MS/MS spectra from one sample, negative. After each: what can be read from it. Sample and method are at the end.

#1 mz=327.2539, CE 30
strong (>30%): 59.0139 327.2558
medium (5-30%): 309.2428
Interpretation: Peaks explained: 309.2428 C19H33O3-, 59.0139 C2H3O2-. The ion is C19H35O4-. (p = 0.97). RT = 618 s

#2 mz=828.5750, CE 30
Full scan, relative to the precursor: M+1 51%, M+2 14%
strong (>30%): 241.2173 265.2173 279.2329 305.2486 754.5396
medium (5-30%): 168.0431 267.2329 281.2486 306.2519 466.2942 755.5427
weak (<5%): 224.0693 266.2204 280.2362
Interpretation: Fragment formulas: 754.5396 C42H77NO8P-, 305.2486 C20H33O2-, 279.2329 C18H31O2-, 265.2173 C17H29O2-. PC 35:3, C43H80NO8P, [M+CH3COO]-; phosphatidylcholine by its class-specific fragments. Only the total of carbons and double bonds is known. RT = 618 s

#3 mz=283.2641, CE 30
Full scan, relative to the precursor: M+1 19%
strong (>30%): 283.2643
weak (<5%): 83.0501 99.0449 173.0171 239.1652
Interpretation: Peaks explained: 99.0449 C5H7O2-, 83.0501 C5H7O-. The ion is C18H35O2-. Possibly formed in the source. (p = 0.90). RT = 618 s

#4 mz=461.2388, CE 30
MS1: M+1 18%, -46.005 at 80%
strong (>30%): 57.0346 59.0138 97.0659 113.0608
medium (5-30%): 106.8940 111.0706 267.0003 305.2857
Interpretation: Fragment formulas: 97.0659 C6H9O-, 59.0138 C2H3O2-. Best ion formula, uncertain: C22H37O10-. (p = 0.81). RT = 619 s

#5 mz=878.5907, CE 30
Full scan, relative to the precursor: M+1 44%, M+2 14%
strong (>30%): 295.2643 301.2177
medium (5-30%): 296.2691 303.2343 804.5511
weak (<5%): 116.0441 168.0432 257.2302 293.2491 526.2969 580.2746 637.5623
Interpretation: Peaks explained: 301.2177 C20H29O2-, 295.2643 C19H35O2-. Head-group and chain ions give phosphatidylcholine: PC 19:1_20:5, C47H82NO8P, [M+CH3COO]-. RT = 619 s

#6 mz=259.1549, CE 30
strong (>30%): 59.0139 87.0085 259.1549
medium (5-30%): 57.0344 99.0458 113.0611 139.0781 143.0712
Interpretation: Assigned ions: 143.0712 C7H11O3-, 113.0611 C6H9O2-, 99.0458 C5H7O2-, 87.0085 C3H3O3-, 59.0139 C2H3O2-, 57.0344 C3H5O-. The ion is C13H23O5-. (p = 1.00). RT = 619 s

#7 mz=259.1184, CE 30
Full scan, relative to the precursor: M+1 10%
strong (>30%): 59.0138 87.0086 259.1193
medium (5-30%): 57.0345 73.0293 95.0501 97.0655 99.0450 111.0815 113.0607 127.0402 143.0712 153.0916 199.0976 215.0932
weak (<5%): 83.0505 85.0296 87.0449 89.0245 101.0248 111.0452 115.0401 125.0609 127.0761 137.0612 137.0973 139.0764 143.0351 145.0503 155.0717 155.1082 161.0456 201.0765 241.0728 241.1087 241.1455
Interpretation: The ion is C12H19O6-. (p = 1.00). RT = 620 s

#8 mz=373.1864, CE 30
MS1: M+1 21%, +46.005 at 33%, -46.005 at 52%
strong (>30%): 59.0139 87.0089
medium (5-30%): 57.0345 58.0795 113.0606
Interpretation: Assigned ions: 113.0606 C6H9O2-, 87.0089 C3H3O3-, 59.0139 C2H3O2-. The ion is C18H29O8-. (p = 0.98). RT = 620 s

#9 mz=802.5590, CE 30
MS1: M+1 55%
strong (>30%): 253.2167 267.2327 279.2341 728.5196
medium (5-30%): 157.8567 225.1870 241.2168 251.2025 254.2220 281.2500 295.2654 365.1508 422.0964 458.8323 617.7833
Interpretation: Main product ions: 267.2327 C17H31O2-, 253.2167 C16H29O2-, 251.2025 C16H27O2-, 241.2168 C15H29O2-. Level 3: PC 16:1_17:1 | C41H78NO8P | [M+CH3COO]-. RT = 620 s

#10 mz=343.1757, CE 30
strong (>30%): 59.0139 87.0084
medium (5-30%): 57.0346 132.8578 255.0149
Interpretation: Fragments: 87.0084 C3H3O3-, 59.0139 C2H3O2-, 57.0346 C3H5O-. The ion is C17H27O7-. (p = 0.96). RT = 620 s

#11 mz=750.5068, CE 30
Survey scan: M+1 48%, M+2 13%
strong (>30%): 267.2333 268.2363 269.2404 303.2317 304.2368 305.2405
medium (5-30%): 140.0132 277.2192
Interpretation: [M-H]- of PE 17:1_20:4, C42H74NO8P (rule-based lipid annotation). RT = 620 s

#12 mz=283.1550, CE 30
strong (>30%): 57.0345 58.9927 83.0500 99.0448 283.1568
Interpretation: Fragments: 83.0500 C5H7O-, 57.0345 C3H5O-. The ion is C15H23O5-. (p = 0.96). RT = 621 s

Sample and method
Sample origin: Caenorhabditis elegans
Acquired on: Thermo Orbitrap ID-X Tribrid
Sample metadata: medium: NGM plates with OP50, 51 mM NaCl; material: whole worms (day 1 adults); method: negative mode lipidomics, C18; genotype: wild type; time: day 1 adult; chromatography: Reversed phase; Thermo Accucore Vanquish C18+ UHPLC (100 x 2.1mm, 1.5um)
Study: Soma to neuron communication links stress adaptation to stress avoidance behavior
